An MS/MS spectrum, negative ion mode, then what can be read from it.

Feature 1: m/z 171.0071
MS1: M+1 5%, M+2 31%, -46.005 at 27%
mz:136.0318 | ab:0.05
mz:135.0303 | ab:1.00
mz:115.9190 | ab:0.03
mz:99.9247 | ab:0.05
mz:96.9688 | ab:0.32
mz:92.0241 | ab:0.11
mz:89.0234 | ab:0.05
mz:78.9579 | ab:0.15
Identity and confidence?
Composition C5H4ClN4O-; not identified further. Likely class: Imidazopyrimidines. This ion alone may not settle the call. Elutes at 49 s. CE 40.
Peak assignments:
- 92.0241 C4H2N3- (CH2ClNO lost)
- 135.0303 C5H3N4O- (HCl lost)

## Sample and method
Sample origin: Homo sapiens
Acquired on: Thermo Q Exactive HF-X Orbitrap
Study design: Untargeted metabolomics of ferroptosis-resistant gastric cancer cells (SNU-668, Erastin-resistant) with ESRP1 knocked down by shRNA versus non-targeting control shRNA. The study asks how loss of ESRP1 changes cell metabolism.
Material: gastric cancer cells
Method: negative ion mode
Genotype: non-targeting control shRNA
Strain: SNU-668 Erastin-resistant
Sample metadata: sample source: NC3
Title: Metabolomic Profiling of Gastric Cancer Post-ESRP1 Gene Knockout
